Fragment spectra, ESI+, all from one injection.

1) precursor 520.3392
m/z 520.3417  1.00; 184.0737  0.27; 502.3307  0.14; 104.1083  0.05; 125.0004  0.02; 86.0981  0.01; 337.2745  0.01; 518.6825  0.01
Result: [M+H]+ of LPC 18:2, C26H50NO7P (rule-based lipid annotation). Eluted at 1.3 min.
Peak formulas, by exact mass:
- 520.3417: C26H51NO7P+ (precursor)
- 502.3307: C26H49NO6P+ loss of H2O
- 337.2745: C21H37O3+
- 184.0737: C5H15NO4P+
- 125.0004: C2H6O4P+
- 104.1083: C5H14NO+

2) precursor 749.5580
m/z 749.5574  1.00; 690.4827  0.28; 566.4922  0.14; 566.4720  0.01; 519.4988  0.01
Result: Ion C41H79N2NaO6P+, likely [M+Na]+ of C41H79N2O6P; structure open. Likely class: Sphingolipids. Eluted at 5.5 min.
Peak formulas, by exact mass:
- 749.5574: C41H79N2NaO6P+ (precursor)
- 690.4827: C38H70NNaO6P+ loss of C3H9N

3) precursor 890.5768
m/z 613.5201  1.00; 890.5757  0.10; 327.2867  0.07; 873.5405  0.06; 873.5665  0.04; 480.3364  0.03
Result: [M+NH4]+ of PI 37:4, C46H81O13P (rule-based lipid annotation). Eluted at 5.5 min.
Peak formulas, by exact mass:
- 890.5757: C46H85NO13P+ (precursor)
- 613.5201: C40H69O4+

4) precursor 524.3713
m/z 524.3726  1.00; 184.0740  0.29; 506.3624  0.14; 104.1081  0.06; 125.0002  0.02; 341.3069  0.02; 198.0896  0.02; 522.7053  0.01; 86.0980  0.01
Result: [M+H]+ of LPC 18:0, C26H54NO7P (rule-based lipid annotation). Eluted at 2.4 min.
Peak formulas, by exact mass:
- 524.3726: C26H55NO7P+ (precursor)
- 506.3624: C26H53NO6P+ loss of H2O
- 341.3069: C21H41O3+
- 198.0896: C6H17NO4P+
- 184.0740: C5H15NO4P+
- 125.0002: C2H6O4P+
- 104.1081: C5H14NO+

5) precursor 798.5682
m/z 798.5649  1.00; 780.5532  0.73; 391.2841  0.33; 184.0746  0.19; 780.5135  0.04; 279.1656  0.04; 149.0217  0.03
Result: Ion C44H81NO9P+, likely [M+H]+ of C44H80NO9P; structure open. Likely class: Glycerophospholipids. Eluted at 4.6 min.
Peak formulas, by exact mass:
- 798.5649: C44H81NO9P+ (precursor)
- 780.5532: C44H79NO8P+ loss of H2O
- 391.2841: C24H39O4+
- 184.0746: C5H15NO4P+

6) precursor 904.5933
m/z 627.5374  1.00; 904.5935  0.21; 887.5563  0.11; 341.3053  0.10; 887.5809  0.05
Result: Level 3: PI 38:4 | C47H83O13P | [M+NH4]+. Eluted at 5.7 min.
Peak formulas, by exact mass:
- 904.5935: C47H87NO13P+ (precursor)
- 627.5374: C41H71O4+
- 341.3053: C21H41O3+

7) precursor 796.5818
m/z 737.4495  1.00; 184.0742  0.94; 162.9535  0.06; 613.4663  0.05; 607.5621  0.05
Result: The ion is best explained as C45H83NO8P+. Eluted at 6.3 min.
Peak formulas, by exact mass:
- 184.0742: C5H15NO4P+

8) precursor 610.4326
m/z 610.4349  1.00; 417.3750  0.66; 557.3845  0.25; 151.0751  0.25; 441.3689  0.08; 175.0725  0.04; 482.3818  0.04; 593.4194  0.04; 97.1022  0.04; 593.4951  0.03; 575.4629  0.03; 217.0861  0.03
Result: Ion C34H60NO8+, likely [M+NH4]+ of C34H56O8; structure open. Likely class: Prenol lipids. Eluted at 2.9 min.
Peak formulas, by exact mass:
- 610.4349: C34H60NO8+ (precursor)
- 557.3845: C34H53O6+ loss of 2 H2O + NH3
- 417.3750: C28H49O2+
- 217.0861: C13H13O3+
- 151.0751: C9H11O2+
- 97.1022: C7H13+
Structure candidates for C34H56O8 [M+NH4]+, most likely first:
- Cc1c(OC2OC(C(=O)O)C(O)C(O)C2O)cc2c(c1C)OC(C)(CCCC(C)CCCC(C)CCCC(C)C)CC2 (in silico): 19%
- none of these: 81%

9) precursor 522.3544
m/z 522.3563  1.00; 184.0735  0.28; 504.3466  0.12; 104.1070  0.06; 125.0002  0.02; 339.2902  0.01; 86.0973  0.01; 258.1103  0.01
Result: lysophosphatidylcholine; LPC 18:1; C26H52NO7P; [M+H]+. Double-bond position and branching are not determined. Eluted at 1.8 min.
Peak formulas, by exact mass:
- 522.3563: C26H53NO7P+ (precursor)
- 504.3466: C26H51NO6P+ loss of H2O
- 339.2902: C21H39O3+
- 184.0735: C5H15NO4P+
- 125.0002: C2H6O4P+
- 104.1070: C5H14NO+
- 86.0973: C5H12N+

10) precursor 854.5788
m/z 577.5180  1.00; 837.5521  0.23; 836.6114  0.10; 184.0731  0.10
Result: Level 3: PI 34:1 | C43H81O13P | [M+NH4]+. Eluted at 5.6 min.
Peak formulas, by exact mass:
- 837.5521: C43H82O13P+ loss of NH3

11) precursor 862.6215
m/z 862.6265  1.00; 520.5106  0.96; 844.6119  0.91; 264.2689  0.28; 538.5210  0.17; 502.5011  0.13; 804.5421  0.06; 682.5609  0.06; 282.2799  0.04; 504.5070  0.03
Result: [M+H]+ of Hex2Cer 18:1;O2/16:0, C46H87NO13; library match, given at the level the spectrum supports. Compound class: dihexosylceramide. Eluted at 5.8 min.
Peak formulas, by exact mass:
- 862.6265: C46H88NO13+ (precursor)
- 682.5609: C40H76NO7+
- 538.5210: C34H68NO3+
- 520.5106: C34H66NO2+
- 502.5011: C34H64NO+
- 282.2799: C18H36NO+
- 264.2689: C18H34N+

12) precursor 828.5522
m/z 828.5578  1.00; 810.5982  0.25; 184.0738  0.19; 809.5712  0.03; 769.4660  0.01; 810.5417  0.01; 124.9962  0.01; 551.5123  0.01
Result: phosphatidylcholine; PC 40:9; C48H78NO8P; [M+H]+. Eluted at 5.4 min.
Peak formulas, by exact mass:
- 828.5578: C48H79NO8P+ (precursor)
- 184.0738: C5H15NO4P+

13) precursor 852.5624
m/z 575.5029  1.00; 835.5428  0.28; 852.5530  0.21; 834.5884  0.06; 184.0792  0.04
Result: [M+NH4]+ of PI 34:2, C43H79O13P (rule-based lipid annotation). Sum composition; the individual chains are not resolved. Eluted at 5.2 min.
Peak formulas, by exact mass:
- 852.5530: C43H83NO13P+ (precursor)
- 575.5029: C37H67O4+

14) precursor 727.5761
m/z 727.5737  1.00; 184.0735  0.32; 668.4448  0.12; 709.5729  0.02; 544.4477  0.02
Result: Lipid: SM 36:3;O2 (C41H79N2O6P, [M+H]+). Eluted at 5.5 min.
Peak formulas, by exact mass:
- 727.5737: C41H80N2O6P+ (precursor)
- 184.0735: C5H15NO4P+

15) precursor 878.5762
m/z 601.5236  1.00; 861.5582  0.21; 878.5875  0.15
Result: The ion is C45H85NO13P+. Likely class: Glycerophospholipids. Eluted at 5.3 min.

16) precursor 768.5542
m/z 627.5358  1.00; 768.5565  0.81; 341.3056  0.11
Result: The ion is C43H79NO8P+. Likely class: Glycerophospholipids. Eluted at 7.0 min.
Peak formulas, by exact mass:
- 768.5565: C43H79NO8P+ (precursor)
- 627.5358: C41H71O4+
- 341.3056: C21H41O3+

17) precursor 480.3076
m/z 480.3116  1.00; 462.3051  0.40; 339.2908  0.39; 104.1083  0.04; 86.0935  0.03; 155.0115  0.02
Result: lysophosphatidylethanolamine; LPE 18:1; C23H46NO7P; [M+H]+. Eluted at 1.8 min.
Peak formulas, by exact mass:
- 480.3116: C23H47NO7P+ (precursor)
- 339.2908: C21H39O3+
- 155.0115: C3H8O5P+

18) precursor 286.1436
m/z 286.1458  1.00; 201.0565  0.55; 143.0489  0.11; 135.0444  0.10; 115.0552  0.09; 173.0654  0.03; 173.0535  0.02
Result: [M+H]+, C17H19NO3, C1CCCCN1C(=O)C=CC=Cc1ccc2c(c1)OCO2, Piperine [level 2]. Compound class: Alkaloids and derivatives. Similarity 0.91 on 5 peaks. Eluted at 0.6 min.
Peak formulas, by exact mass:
- 286.1458: C17H20NO3+ (precursor)
- 143.0489: C10H7O+
- 135.0444: C8H7O2+
- 115.0552: C9H7+

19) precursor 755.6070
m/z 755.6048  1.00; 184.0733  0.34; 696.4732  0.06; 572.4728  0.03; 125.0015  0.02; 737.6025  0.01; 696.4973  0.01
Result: Lipid: SM 38:3;O2 (C43H83N2O6P, [M+H]+). Eluted at 6.1 min.
Peak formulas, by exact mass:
- 755.6048: C43H84N2O6P+ (precursor)
- 184.0733: C5H15NO4P+

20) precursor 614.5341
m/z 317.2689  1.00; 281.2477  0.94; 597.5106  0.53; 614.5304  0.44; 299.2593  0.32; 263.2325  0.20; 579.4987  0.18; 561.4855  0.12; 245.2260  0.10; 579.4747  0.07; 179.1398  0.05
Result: Ion C36H72NO6+, likely [M+NH4]+ of C36H68O6; structure open. Eluted at 2.8 min.
Peak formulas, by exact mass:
- 614.5304: C36H72NO6+ (precursor)
- 597.5106: C36H69O6+ loss of NH3
- 579.4987: C36H67O5+ loss of H2O + NH3
- 317.2689: C18H37O4+
- 299.2593: C18H35O3+
- 281.2477: C18H33O2+

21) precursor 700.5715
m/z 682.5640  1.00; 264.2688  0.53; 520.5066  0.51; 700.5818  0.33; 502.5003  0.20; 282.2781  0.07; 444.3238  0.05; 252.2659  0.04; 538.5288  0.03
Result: Fragments are those of a hexosylceramide. Mass fits HexCer 18:1;O2/16:0, C40H77NO8, as [M+H]+. Eluted at 6.1 min.
Peak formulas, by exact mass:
- 700.5818: C40H78NO8+ (precursor)
- 682.5640: C40H76NO7+ loss of H2O
- 502.5003: C34H64NO+
- 264.2688: C18H34N+

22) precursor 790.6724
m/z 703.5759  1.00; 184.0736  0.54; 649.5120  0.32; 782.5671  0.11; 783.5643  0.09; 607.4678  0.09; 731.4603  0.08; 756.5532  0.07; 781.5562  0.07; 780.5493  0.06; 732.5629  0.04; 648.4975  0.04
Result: [M+H]+ of PC O-37:0, C45H92NO7P (rule-based lipid annotation). Sum composition; the individual chains are not resolved. Eluted at 5.9 min.
Peak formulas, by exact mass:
- 648.4975: C35H71NO7P+
- 184.0736: C5H15NO4P+

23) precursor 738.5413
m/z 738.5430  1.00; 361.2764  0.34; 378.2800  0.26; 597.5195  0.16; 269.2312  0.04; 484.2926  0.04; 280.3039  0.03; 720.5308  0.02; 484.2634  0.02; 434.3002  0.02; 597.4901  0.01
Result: Ion C42H77NO7P+, likely [M+H]+ of C42H76NO7P; structure open. Likely class: Glycerophospholipids. Eluted at 6.9 min.
Peak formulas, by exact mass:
- 738.5430: C42H77NO7P+ (precursor)
- 378.2800: C26H36NO+
- 361.2764: C23H37O3+

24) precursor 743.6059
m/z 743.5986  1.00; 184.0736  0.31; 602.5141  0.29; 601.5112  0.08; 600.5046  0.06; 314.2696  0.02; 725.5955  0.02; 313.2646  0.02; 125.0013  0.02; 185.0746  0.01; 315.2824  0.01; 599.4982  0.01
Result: Fragments are those of a sphingomyelin. Mass fits SM 37:2;O2, C42H83N2O6P, as [M+H]+. Eluted at 6.3 min.
Peak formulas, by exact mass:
- 725.5955: C42H82N2O5P+ loss of H2O
- 314.2696: C18H36NO3+
- 313.2646: C21H33N2+
- 184.0736: C5H15NO4P+

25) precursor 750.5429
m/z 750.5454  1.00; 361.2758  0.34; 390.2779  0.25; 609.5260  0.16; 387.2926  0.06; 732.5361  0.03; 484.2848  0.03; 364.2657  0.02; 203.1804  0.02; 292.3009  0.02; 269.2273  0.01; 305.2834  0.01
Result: Ion C43H77NO7P+, likely [M+H]+ of C43H76NO7P; structure open. Likely class: Glycerophospholipids. Eluted at 6.8 min.
Peak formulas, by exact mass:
- 750.5454: C43H77NO7P+ (precursor)
- 732.5361: C43H75NO6P+ loss of H2O
- 609.5260: C41H69O3+
- 484.2848: C25H43NO6P+
- 390.2779: C20H41NO4P+
- 364.2657: C25H34NO+
- 361.2758: C23H37O3+
- 292.3009: C20H38N+
- 269.2273: C20H29+
- 203.1804: C15H23+

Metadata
Method: positive mode
Run type: pooled QC
Dataset: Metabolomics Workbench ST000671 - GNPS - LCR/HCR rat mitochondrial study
Keywords: Metabolomics Workbench, ST000671, MS analysis
